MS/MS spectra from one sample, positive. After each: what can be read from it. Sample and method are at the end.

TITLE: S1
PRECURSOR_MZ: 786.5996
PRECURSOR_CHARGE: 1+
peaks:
184.0728[1000] [C5H15NO4P+]
786.6011[55] [C44H85NO8P+ precursor]
86.0968[34]
Assignment: The ion is C44H85NO8P+. Class: Glycerophospholipids. Confidence 1.00. Retention 1252 s. Energy setting: 25.

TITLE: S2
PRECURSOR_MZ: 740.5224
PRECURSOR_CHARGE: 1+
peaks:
599.5020[1000] [C39H67O4+ (C2H8NO4P lost)]
313.2725[501]
184.0731[132] [C5H15NO4P+]
95.0860[122] [C7H11+]
109.1014[104] [C8H13+]
81.0703[99] [C6H9+]
467.3731[94] [C28H51O5+]
203.1795[84] [C15H23+]
89.0600[76]
123.1168[72] [C9H15+]
85.1016[71] [C6H13+]
301.2359[70]
91.0547[65] [C7H7+]
599.3979[64]
119.0858[64] [C9H11+]
577.5156[51]
133.0853[50]
102.1283[45] [C6H16N+]
93.0696[39]
79.0545[38]
581.5939[38]
133.1018[37]
107.0854[36]
347.1687[36]
561.9797[34]
715.9255[33]
406.0130[33]
110.9529[33]
105.0700[32]
231.0900[30]
Assignment: The ion is C41H75NO8P+. Confidence 1.00. Retention 1250 s. Energy setting: 25.

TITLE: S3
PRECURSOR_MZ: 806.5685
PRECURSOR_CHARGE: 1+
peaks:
184.0729[1000] [C5H15NO4P+]
806.5658[57] [C46H81NO8P+ precursor]
86.0968[38]
124.9997[21]
Assignment: [M+H]+ of PC 38:6, C46H80NO8P. Confidence 0.96. Retention 1252 s. Energy setting: 25.

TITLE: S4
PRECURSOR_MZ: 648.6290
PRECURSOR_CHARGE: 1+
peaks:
264.2679[1000]
184.0732[416]
630.6193[221] [C42H80NO2+ (H2O lost)]
301.2201[152]
282.2787[102] [C18H36NO+]
264.2970[82]
252.2680[79] [C17H34N+]
152.1564[59]
134.0434[49]
75.9439[47]
Assignment: Cer 18:1;O2/24:1, C42H81NO3, [M+H]+; ceramide by its class-specific fragments. Retention 1250 s. Energy setting: 25.

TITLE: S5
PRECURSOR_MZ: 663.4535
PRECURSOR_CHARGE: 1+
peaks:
495.2649[1000] [C30H40O4P+ (C12H24 lost)]
551.3276[700] [C34H48O4P+ (C8H16 lost)]
607.3905[413] [C38H56O4P+ (C4H8 lost)]
439.2025[222] [C26H32O4P+]
663.4580[121] [C42H64O4P+ precursor]
184.0729[56]
342.3078[28]
341.3027[28]
383.1406[25] [C22H24O4P+]
Assignment: [M+H]+ of Tris(2,4-di-tert-butylphenyl)phosphate (C42H63O4P); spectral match. CC(C)(C)c1ccc(OP(=O)(Oc2ccc(C(C)(C)C)cc2C(C)(C)C)Oc2ccc(C(C)(C)C)cc2C(C)(C)C)c(C(C)(C)C)c1. Retention 1254 s. Energy setting: 25.

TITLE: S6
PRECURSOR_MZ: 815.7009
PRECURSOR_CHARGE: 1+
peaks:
184.0729[1000] [C5H15NO4P+]
185.0764[46]
86.0968[38]
Assignment: [M+H]+ of SM 42:1;O2, C47H95N2O6P (rule-based lipid annotation). Sum composition; the individual chains are not resolved. Retention 1256 s. Energy setting: 25.

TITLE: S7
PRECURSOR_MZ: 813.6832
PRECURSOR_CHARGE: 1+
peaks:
184.0730[1000] [C5H15NO4P+]
86.0969[41] [C5H12N+]
185.0768[29]
124.9999[23]
628.5395[21]
Assignment: Lipid: SM 42:2;O2 (C47H93N2O6P, [M+H]+). Retention 1257 s. Energy setting: 25.

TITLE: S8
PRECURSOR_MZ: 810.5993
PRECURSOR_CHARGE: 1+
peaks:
184.0729[1000] [C5H15NO4P+]
810.6005[54] [C46H85NO8P+ precursor]
86.0968[41] [C5H12N+]
Assignment: C46H85NO8P+; most likely C46H84NO8P as [M+H]+. No structure assigned. Class: Glycerophospholipids. Confidence 1.00. Retention 1258 s. Energy setting: 25.

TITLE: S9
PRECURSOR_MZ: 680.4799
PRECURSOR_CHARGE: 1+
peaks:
184.0730[1000] [C5H15NO4P+]
495.2649[645] [C30H40O4P+ (C12H27N lost)]
551.3281[620] [C34H48O4P+ (C8H19N lost)]
607.3893[600]
663.4525[385] [C42H64O4P+ (NH3 lost)]
301.2152[98]
439.2002[89]
226.9503[55]
680.4750[46] [C42H67NO4P+ precursor]
551.2397[46]
185.0763[40]
86.0965[34]
109.1012[29]
Assignment: The ion is C42H67NO4P+. Confidence 0.91. Retention 1253 s. Energy setting: 25.

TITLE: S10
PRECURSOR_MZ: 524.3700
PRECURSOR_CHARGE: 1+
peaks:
184.0730[1000] [C5H15NO4P+]
104.1072[670] [C5H14NO+]
524.3712[434] [C26H55NO7P+ precursor]
268.2138[179]
267.2102[129] [C20H27+]
506.3582[115]
86.0968[48] [C5H12N+]
212.1546[31]
197.1327[29]
258.1118[27]
119.0854[26]
105.0699[23]
145.1008[21]
Assignment: Lipid: LPC 18:0 (C26H54NO7P, [M+H]+). Retention 1255 s. Energy setting: 25.

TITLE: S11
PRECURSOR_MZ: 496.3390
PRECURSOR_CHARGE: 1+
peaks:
184.0730[1000] [C5H15NO4P+]
104.1072[681] [C5H14NO+]
496.3391[395] [C24H51NO7P+ precursor]
478.3281[131] [C24H49NO6P+ (H2O lost)]
86.0967[59] [C5H12N+]
313.2740[29]
Assignment: LPC 16:0, C24H50NO7P, [M+H]+; lysophosphatidylcholine by its class-specific fragments. Retention 1253 s. Energy setting: 25.

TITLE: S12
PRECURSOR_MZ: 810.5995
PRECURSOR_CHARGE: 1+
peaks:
184.0728[1000] [C5H15NO4P+]
810.5981[48] [C46H85NO8P+ precursor]
86.0967[47] [C5H12N+]
124.9997[25]
Assignment: C46H85NO8P+; most likely C46H84NO8P as [M+H]+. No structure assigned. Class: Glycerophospholipids. Confidence 1.00. Retention 1251 s. Energy setting: 25.

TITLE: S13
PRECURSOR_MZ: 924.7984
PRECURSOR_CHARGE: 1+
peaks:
603.5328[1000]
95.0858[786] [C7H11+]
627.5342[760] [C41H71O4+]
81.0703[652] [C6H9+]
625.5173[620]
577.5159[592]
651.5336[534] [C43H71O4+]
109.1013[431] [C8H13+]
601.5178[381] [C39H69O4+]
203.1790[357] [C15H23+]
339.2891[348] [C21H39O3+]
121.1011[344] [C9H13+]
575.5023[339] [C37H67O4+]
579.5304[328]
83.0860[327] [C6H11+]
123.1167[308] [C9H15+]
133.1009[289] [C10H13+]
91.0545[278] [C7H7+]
93.0703[254] [C7H9+]
97.1014[250] [C7H13+]
105.0701[247] [C8H9+]
135.1166[239] [C10H15+]
119.0854[228] [C9H11+]
131.0853[224] [C10H11+]
578.5199[217]
265.2520[197] [C18H33O+]
85.1016[194] [C6H13+]
79.0548[192] [C6H7+]
287.2367[184] [C20H31O+]
269.2262[184] [C20H29+]
107.0857[178] [C8H11+]
117.0695[175] [C9H9+]
149.1324[165] [C11H17+]
337.2723[161]
137.1322[148] [C10H17+]
184.0731[147]
Assignment: Level 3: TG 56:6 | C59H102O6 | [M+NH4]+. Sum composition; the individual chains are not resolved. Retention 1255 s. Energy setting: 25.

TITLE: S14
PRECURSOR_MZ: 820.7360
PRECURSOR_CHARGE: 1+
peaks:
184.0730[1000]
547.4709[297] [C35H63O4+]
575.5030[257] [C37H67O4+]
523.4711[242] [C33H63O4+]
95.0859[83] [C7H11+]
577.5154[69]
651.5303[65]
549.4876[62] [C35H65O4+]
86.0970[58]
81.0704[57] [C6H9+]
521.4580[50] [C33H61O4+]
109.1014[45] [C8H13+]
123.1169[30]
83.0860[29]
198.0890[29]
226.8357[27]
185.0766[24]
263.2364[24]
603.5342[24]
85.1014[23]
124.9996[22]
104.1073[21]
121.1010[21]
137.1324[21]
239.2365[21]
Assignment: [M+NH4]+ of TG 48:2, C51H94O6 (rule-based lipid annotation). Retention 1256 s. Energy setting: 25.

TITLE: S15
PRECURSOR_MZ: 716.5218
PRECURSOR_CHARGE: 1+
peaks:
575.5020[1000] [C37H67O4+ (C2H8NO4P lost)]
184.0732[222] [C5H15NO4P+]
95.0856[97] [C7H11+]
301.2197[80]
81.0703[71] [C6H9+]
263.2349[60]
109.1013[52] [C8H13+]
575.3994[46]
97.1013[42] [C7H13+]
83.0859[41] [C6H11+]
123.1169[41] [C9H15+]
85.1013[40] [C6H13+]
601.5139[38]
133.0853[37]
239.2357[34]
306.2768[33]
137.1325[33]
314.8976[27]
228.1803[26]
89.0606[26]
210.2302[25]
275.9544[24]
159.0006[24]
162.8452[23]
121.1010[22]
Assignment: The ion is C39H75NO8P+. Class: Glycerophospholipids. Confidence 1.00. Retention 1250 s. Energy setting: 25.

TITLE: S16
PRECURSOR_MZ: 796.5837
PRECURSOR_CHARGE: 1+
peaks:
184.0730[1000] [C5H15NO4P+]
655.5673[54] [C43H75O4+ (C2H8NO4P lost)]
86.0968[48] [C5H12N+]
627.5344[43] [C41H71O4+ (C4H12NO4P lost)]
341.3044[29]
124.9997[23]
737.4571[20]
Assignment: The ion is C45H83NO8P+. Class: Glycerophospholipids. Confidence 1.00. Retention 1255 s. Energy setting: 25.

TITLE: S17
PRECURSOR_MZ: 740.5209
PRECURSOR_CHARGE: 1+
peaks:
599.5026[1000] [C39H67O4+ (C2H8NO4P lost)]
313.2733[415] [C19H37O3+]
184.0733[74] [C5H15NO4P+]
301.2382[70] [C17H33O4+]
95.0861[69] [C7H11+]
467.3721[59] [C28H51O5+]
81.0703[59] [C6H9+]
203.1794[42] [C15H23+]
83.0860[38]
330.2798[37]
719.2406[33]
109.1017[30]
119.0856[30]
133.1012[28]
89.0603[28]
91.0543[26]
610.1839[26]
602.0467[25]
92.1227[25]
157.0995[24]
107.0855[23]
575.4982[23]
268.3147[22]
Assignment: The ion is C41H75NO8P+. Class: Glycerophospholipids. Confidence 1.00. Retention 1257 s. Energy setting: 25.

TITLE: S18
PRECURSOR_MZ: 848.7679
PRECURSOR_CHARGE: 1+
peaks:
575.5018[1000]
551.5018[388]
184.0729[130]
549.4860[122]
95.0858[107] [C7H11+]
577.5162[106]
81.0703[81] [C6H9+]
109.1013[70] [C8H13+]
239.2364[59] [C16H31O+]
263.2361[47]
83.0859[47] [C6H11+]
123.1167[45] [C9H15+]
97.1014[38]
85.1015[32]
603.5319[30]
137.1321[29]
313.2736[26]
121.1010[24]
245.2259[20]
Assignment: triacylglycerol; TG 50:2; C53H98O6; [M+NH4]+. Retention 1255 s. Energy setting: 25.

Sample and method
Source: Mus musculus
Instrument: Thermo Q Exactive Plus Orbitrap
Genotype: wild type
Time: 3 h NAC
Material: liver
Treatment: 24 h fasting then N-acetylcysteine
Method: positive mode, reversed phase C18
This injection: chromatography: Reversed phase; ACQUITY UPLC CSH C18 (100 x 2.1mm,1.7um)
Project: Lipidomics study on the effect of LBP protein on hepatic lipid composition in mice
